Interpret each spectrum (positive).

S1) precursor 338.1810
[70.065 ... 9 C4H8N+, 71.049 ... 7 C4H7O+, 74.060 ... 32 C3H8NO+, 83.049 ... 6 C5H7O+, 84.044 ... 7 C4H6NO+, 84.080 ... 6 C5H10N+, 85.028 ... 14 C4H5O2+, 86.096 ... 6 C5H12N+, 87.044 ... 9 C4H7O2+, 88.075 ... 24 C4H10NO+, 98.060 ... 19 C5H8NO+, 100.075 ... 8 C5H10NO+, 102.055 ... 6 C4H8NO2+, 111.044 ... 6 C6H7O2+, 112.075 ... 11 C6H10NO+, 114.091 ... 6 C6H12NO+, 116.070 ... 7 C5H10NO2+, 118.086 ... 34 C5H12NO2+, 130.086 ... 7 C6H12NO2+, 132.102 ... 12 C6H14NO2+, 142.086 ... 13 C7H12NO2+, 144.102 ... 9 C7H14NO2+, 160.097 ... 63 C7H14NO3+, 174.112 ... 40 C8H16NO3+, 192.123 ... 25 C8H18NO4+, 306.154 ... 14 C13H24NO7+ (CH4O lost), 320.170 ... 21 C14H26NO7+ (H2O lost), 338.180 ... 100 C14H28NO8+ (precursor)]
Which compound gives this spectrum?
Ion formula C14H28NO8+; adduct and structure open. Likely class: Organooxygen compounds. Confidence 1.00. Elutes at 0.7 min.

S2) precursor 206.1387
[60.044 ... 16 C2H6NO+, 69.033 ... 19 C4H5O+, 74.060 ... 24 C3H8NO+, 83.049 ... 20 C5H7O+, 84.044 ... 27 C4H6NO+, 85.028 ... 19 C4H5O2+, 86.060 ... 14 C4H8NO+, 87.044 ... 15 C4H7O2+, 88.075 ... 47 C4H10NO+, 98.060 ... 26 C5H8NO+, 99.044 ... 16 C5H7O2+, 100.075 ... 16 C5H10NO+, 110.060 ... 13 C6H8NO+ (C3H12O3 lost), 111.044 ... 20 C6H7O2+ (C3H13NO2 lost), 112.075 ... 17 C6H10NO+ (C3H10O3 lost), 116.070 ... 21 C5H10NO2+ (C4H10O2 lost), 126.055 ... 14 C6H8NO2+ (C3H12O2 lost), 128.070 ... 28 C6H10NO2+ (C3H10O2 lost), 132.102 ... 16 C6H14NO2+ (C3H6O2 lost), 146.081 ... 16 C6H12NO3+ (C3H8O lost), 146.096 ... 12, 156.102 ... 12 C8H14NO2+ (CH6O2 lost), 160.112 ... 18, 170.081 ... 12, 174.112 ... 47 C8H16NO3+ (CH4O lost), 188.092 ... 12, 188.107 ... 22, 206.138 ... 100 C9H20NO4+ (precursor)]
Best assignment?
Ion formula C9H20NO4+; adduct and structure open. Confidence 0.99. Elutes at 0.7 min.

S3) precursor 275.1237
[90.055 ... 1 C3H8NO2+, 108.044 ... 1 C6H6NO+, 110.060 ... 1 C6H8NO+, 114.055 ... 1 C5H8NO2+, 122.060 ... 1 C7H8NO+, 124.039 ... 1 C6H6NO2+, 126.055 ... 1 C6H8NO2+, 139.050 ... 1 C6H7N2O2+, 140.070 ... 2 C7H10NO2+, 152.058 ... 2 C7H8N2O2+•, 152.071 ... 1 C8H10NO2+, 165.066 ... 1 C8H9N2O2+, 167.081 ... 5 C8H11N2O2+, 180.065 ... 1 C9H10NO3+ (C2H9NO3 lost), 184.060 ... 1 C8H10NO4+ (C3H9NO2 lost), 198.076 ... 1 C9H12NO4+ (C2H7NO2 lost), 200.079 ... 15 C8H12N2O4+•, 201.087 ... 2 C8H13N2O4+ (C3H6O2 lost), 211.071 ... 2 C9H11N2O4+ (C2H8O2 lost), 212.079 ... 2 C9H12N2O4+•, 213.087 ... 4 C9H13N2O4+ (C2H6O2 lost), 215.103 ... 1 C9H15N2O4+ (C2H4O2 lost), 227.102 ... 3 C10H15N2O4+ (CH4O2 lost), 228.074 ... 2 C9H12N2O5+•, 229.082 ... 5 C9H13N2O5+ (C2H6O lost), 239.102 ... 2 C11H15N2O4+ (2 H2O lost), 260.100 ... 18 C10H16N2O6+•, 275.124 ... 100 C11H19N2O6+ (precursor)]
Identity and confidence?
Ion C11H19N2O6+, likely [M+H]+ of C11H18N2O6; structure open. Confidence 0.99. Elutes at 0.7 min.

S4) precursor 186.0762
[53.038 ... 5 C4H5+, 55.054 ... 5 C4H7+, 56.049 ... 5 C3H6N+, 60.044 ... 11 C2H6NO+, 68.049 ... 5 C4H6N+, 69.033 ... 9 C4H5O+, 70.065 ... 8 C4H8N+, 80.049 ... 8 C5H6N+, 81.033 ... 9 C5H5O+, 83.049 ... 5 C5H7O+, 84.044 ... 24 C4H6NO+, 96.044 ... 37 C5H6NO+ (C3H6O3 lost), 97.028 ... 15 C5H5O2+ (C3H7NO2 lost), 98.060 ... 38 C5H8NO+ (C3H4O3 lost), 99.044 ... 5 C5H7O2+ (C3H5NO2 lost), 108.044 ... 6 C6H6NO+ (C2H6O3 lost), 109.028 ... 11 C6H5O2+ (C2H7NO2 lost), 111.044 ... 4 C6H7O2+ (C2H5NO2 lost), 114.055 ... 6 C5H8NO2+ (C3H4O2 lost), 126.055 ... 61 C6H8NO2+ (C2H4O2 lost), 127.039 ... 7 C6H7O3+ (C2H5NO lost), 138.055 ... 100 C7H8NO2+ (CH4O2 lost), 144.065 ... 68 C6H10NO3+ (C2H2O lost), 168.065 ... 17 C8H10NO3+ (H2O lost), 186.076 ... 26 C8H12NO4+ (precursor)]
What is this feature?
Ion formula C8H12NO4+; adduct and structure open. Confidence 1.00. Elutes at 0.7 min.

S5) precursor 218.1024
[60.044 ... 6 C2H6NO+, 69.033 ... 9 C4H5O+, 81.033 ... 5 C5H5O+, 83.049 ... 6 C5H7O+, 84.044 ... 52 C4H6NO+, 85.028 ... 6 C4H5O2+, 86.060 ... 4 C4H8NO+, 96.044 ... 24 C5H6NO+, 97.028 ... 11 C5H5O2+, 98.060 ... 26 C5H8NO+, 99.044 ... 6 C5H7O2+, 108.044 ... 7 C6H6NO+, 109.028 ... 5 C6H5O2+, 110.060 ... 5 C6H8NO+, 111.044 ... 9 C6H7O2+, 112.075 ... 5 C6H10NO+, 114.055 ... 6 C5H8NO2+, 126.055 ... 55 C6H8NO2+ (C3H8O3 lost), 128.070 ... 5 C6H10NO2+ (C3H6O3 lost), 138.055 ... 100 C7H8NO2+ (C2H8O3 lost), 140.070 ... 19 C7H10NO2+ (C2H6O3 lost), 141.054 ... 6 C7H9O3+ (C2H7NO2 lost), 144.065 ... 10 C6H10NO3+ (C3H6O2 lost), 158.081 ... 15 C7H12NO3+ (C2H4O2 lost), 168.065 ... 9 C8H10NO3+ (CH6O2 lost), 182.081 ... 11 C9H12NO3+ (2 H2O lost), 200.092 ... 8 C9H14NO4+ (H2O lost), 218.102 ... 11 C9H16NO5+ (precursor)]
What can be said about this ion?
Ion formula C9H16NO5+; adduct and structure open. Possibly formed in the source. Confidence 1.00. Elutes at 0.7 min.

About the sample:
Acquired on: Orbitrap Fusion Lumos
Method: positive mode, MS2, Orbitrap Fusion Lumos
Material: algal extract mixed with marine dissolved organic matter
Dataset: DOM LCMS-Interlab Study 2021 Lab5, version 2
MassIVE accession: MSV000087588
